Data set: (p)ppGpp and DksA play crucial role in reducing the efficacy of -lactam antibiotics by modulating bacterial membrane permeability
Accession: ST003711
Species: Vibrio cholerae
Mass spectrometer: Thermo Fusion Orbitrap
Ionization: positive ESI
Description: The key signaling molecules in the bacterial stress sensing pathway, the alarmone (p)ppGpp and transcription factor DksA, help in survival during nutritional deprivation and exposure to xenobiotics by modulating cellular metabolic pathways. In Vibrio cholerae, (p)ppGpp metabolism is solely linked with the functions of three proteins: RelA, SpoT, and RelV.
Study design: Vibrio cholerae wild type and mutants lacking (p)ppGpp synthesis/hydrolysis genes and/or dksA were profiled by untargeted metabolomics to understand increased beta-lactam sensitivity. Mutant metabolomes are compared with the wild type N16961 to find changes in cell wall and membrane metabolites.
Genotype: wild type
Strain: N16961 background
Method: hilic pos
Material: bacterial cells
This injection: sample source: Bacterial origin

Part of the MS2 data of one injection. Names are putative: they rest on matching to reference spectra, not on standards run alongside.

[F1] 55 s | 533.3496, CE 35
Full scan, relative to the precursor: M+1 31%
weak (≤ 25 %): 436.3734; 533.3566 [C30H50N2O4P+ precursor]; 89.0602; 435.3690; 376.1762; 488.3028; 375.1732
strong (> 25 %): 59.0607 [C2H7N2+]
What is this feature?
Ion formula C30H50N2O4P+; adduct and structure open. Another ion of the same compound would help confirm this. Confidence 0.91.

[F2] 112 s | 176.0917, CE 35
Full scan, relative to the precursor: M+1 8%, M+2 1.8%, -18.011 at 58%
weak (≤ 25 %): 100.0762 [C5H10NO+ (loss of C2H4O3)]; 110.0604 [C6H8NO+ (loss of CH6O3)]; 98.0604 [C5H8NO+ (loss of C2H6O3)]; 57.0338 [C3H5O+]; 148.0974 [C6H14NO3+ (loss of CO)]; 93.0069; 89.9979; 82.0655 [C5H8N+ (loss of C2H6O4)]; 145.9052; 97.0498
strong (> 25 %): 158.0818 [C7H12NO3+ (loss of H2O)]; 128.0711 [C6H10NO2+ (loss of CH4O2)]; 56.0498 [C3H6N+]
Identity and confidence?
Likely formula C7H13NO4 ([M+H]+, ion C7H14NO4+). Confidence 0.93.

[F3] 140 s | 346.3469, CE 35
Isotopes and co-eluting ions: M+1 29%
weak (≤ 25 %): 254.2851 [C17H36N+ (loss of C7H8)]; 58.0655 [C3H8N+]; 112.8964; 72.0809 [C4H10N+]
strong (> 25 %): 346.3481 [C24H44N+ precursor]; 91.0547 [C7H7+]
Identity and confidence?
Ion formula C24H44N+; adduct and structure open. Likely class: Benzene and substituted derivatives. Confidence 1.00.

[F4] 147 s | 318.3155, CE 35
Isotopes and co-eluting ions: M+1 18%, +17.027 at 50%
weak (≤ 25 %): 226.2536 [C15H32N+ (loss of C7H8)]; 58.0655 [C3H8N+]; 112.8962; 72.0809
strong (> 25 %): 318.3167 [C22H40N+ precursor]; 91.0547 [C7H7+]
Best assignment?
Ion formula C22H40N+; adduct and structure open. Likely class: Benzene and substituted derivatives. Confidence 1.00.

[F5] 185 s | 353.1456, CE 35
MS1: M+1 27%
weak (≤ 25 %): 262.0914 [C18H15P+•]; 261.0836 [C18H14P+ (loss of C7H8)]; 183.0364 [C12H8P+]; 185.0519 [C12H10P+]; 108.0128; 162.1282; 79.0546; 184.0438
strong (> 25 %): 353.1466 [C25H22P+ precursor]; 91.0547
Which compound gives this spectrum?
Benzyltriphenylphosphonium, C25H22P, [M]+, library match (level 2). SMILES c1ccccc1[P+](Cc1ccccc1)(c1ccccc1)c1ccccc1

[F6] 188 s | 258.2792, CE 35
weak (≤ 25 %): 128.0462
strong (> 25 %): 58.0655 [C3H8N+]; 258.2801 [C16H36NO+ precursor]; 123.1172 [C9H15+]
Annotation?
Ion formula C16H36NO+; adduct and structure open. Confidence 0.98.

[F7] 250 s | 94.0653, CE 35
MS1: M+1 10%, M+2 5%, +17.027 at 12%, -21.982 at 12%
weak (≤ 25 %): 67.0545 [C5H7+ (loss of HCN)]; 53.0387 [C4H5+ (loss of C2H3N)]
strong (> 25 %): 94.0656 [C6H8N+ precursor]
Identity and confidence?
Ion formula C6H8N+; adduct and structure open. Confidence 1.00.

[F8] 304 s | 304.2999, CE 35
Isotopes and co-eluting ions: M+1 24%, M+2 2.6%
weak (≤ 25 %): 212.2378 [C14H30N+ (loss of C7H8)]; 111.1170 [C8H15+]; 112.8960; 69.0701 [C5H9+]; 285.7247; 114.8933; 265.8625; 65.9597; 120.8699; 53.9400
strong (> 25 %): 304.3008 [C21H38N+ precursor]; 91.0546 [C7H7+]; 58.0655 [C3H8N+]
Annotation?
Ion formula C21H38N+; adduct and structure open. Likely class: Benzene and substituted derivatives. Confidence 1.00.

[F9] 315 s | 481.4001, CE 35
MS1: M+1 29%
weak (≤ 25 %): 112.8959; 114.8934; 128.0514; 425.7318; 292.2263; 217.7834
strong (> 25 %): 481.4021 [C28H53N2O4+ precursor]; 58.0655 [C3H8N+]; 140.1441 [C9H18N+]
Identity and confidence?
Likely formula C28H52N2O4 ([M+H]+, ion C28H53N2O4+). Confidence 0.96.
Candidates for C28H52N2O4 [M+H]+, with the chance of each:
0.21 Bis(2,2,6,6-tetramethyl-4-piperidyl)sebacate, CC1(C)CC(OC(=O)CCCCCCCCC(=O)OC2CC(C)(C)NC(C)(C)C2)CC(C)(C)N1
0.05 CC1(C)CC(OC(=O)C(CCCCCCCC(=O)O)C2CC(C)(C)NC(C)(C)C2)CC(C)(C)N1
0.74 other

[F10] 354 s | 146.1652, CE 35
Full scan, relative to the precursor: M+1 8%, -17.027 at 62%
weak (≤ 25 %): 84.0811; 129.1386 [C7H17N2+ (loss of NH3)]; 73.9537; 58.0654 [C3H8N+ (loss of C4H12N2)]; 146.1658 [C7H20N3+ precursor]; 71.0753; 70.9619; 68.9621; 58.0236; 128.0064
strong (> 25 %): 72.0812 [C4H10N+ (loss of C3H10N2)]; 112.1124
Identity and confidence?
Neutral formula C7H19N3 ([M+H]+); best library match spermidine, SMILES NCCCCNCCCN.

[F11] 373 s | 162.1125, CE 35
weak (≤ 25 %): 144.0660; 70.0655 [C4H8N+ (loss of C3H8O3)]; 58.0655 [C3H8N+]; 56.0498 [C3H6N+]; 60.0810 [C3H10N+]; 103.0393 [C4H7O3+ (loss of C3H9N)]; 85.0288
strong (> 25 %): 98.0605 [C5H8NO+ (loss of C2H8O2)]; 162.1129 [C7H16NO3+ precursor]; 55.0182 [C3H3O+]; 116.0711 [C5H10NO2+ (loss of C2H6O)]
Which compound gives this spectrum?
Ion formula C7H16NO3+; adduct and structure open. Confidence 1.00.

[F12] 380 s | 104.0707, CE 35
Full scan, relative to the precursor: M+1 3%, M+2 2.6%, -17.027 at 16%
weak (≤ 25 %): 58.0654; 56.0497; 68.0497 [C4H6N+ (loss of 2 H2O)]; 60.0809 [C3H10N+ (loss of CO2)]; 91.9364
strong (> 25 %): 87.0445 [C4H7O2+ (loss of NH3)]; 69.0338 [C4H5O+ (loss of H2O + NH3)]; 86.0603 [C4H8NO+ (loss of H2O)]
Best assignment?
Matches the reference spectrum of gamma-Aminobutyric acid. Formula C4H9NO2, ion [M+H]+, structure NCCCC(=O)O. Alternative with the same formula: 3-aminoisobutanoic acid (CC(CN)C(=O)O).

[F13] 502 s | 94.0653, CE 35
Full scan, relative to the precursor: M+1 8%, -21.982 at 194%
weak (≤ 25 %): 53.0389 [C4H5+ (loss of C2H3N)]; 78.0340 [C5H4N+ (loss of CH4)]; 51.9217; 73.9170
strong (> 25 %): 94.0656 [C6H8N+ precursor]
Identity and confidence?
Ion formula C6H8N+; adduct and structure open. Confidence 1.00.

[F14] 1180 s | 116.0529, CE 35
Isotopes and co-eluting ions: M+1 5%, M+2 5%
weak (≤ 25 %): 70.0654 [C4H8N+ (loss of CH2S)]; 116.0532 [C5H10NS+ precursor]; 73.0744; 108.1255; 52.9201
strong (> 25 %): 59.9906 [CH2NS+ (loss of C4H8)]; 88.0220 [C3H6NS+ (loss of C2H4)]
Annotation?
Ion formula C5H10NS+; adduct and structure open. Confidence 1.00.

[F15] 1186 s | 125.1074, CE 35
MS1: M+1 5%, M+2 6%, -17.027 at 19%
weak (≤ 25 %): 82.0527; 95.0608 [C5H7N2+ (loss of C2H6)]; 105.1437; 97.0006; 56.0539
strong (> 25 %): 125.1079 [C7H13N2+ precursor]; 69.0450 [C3H5N2+ (loss of C4H8)]
What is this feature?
Ion formula C7H13N2+; adduct and structure open. Confidence 0.97.
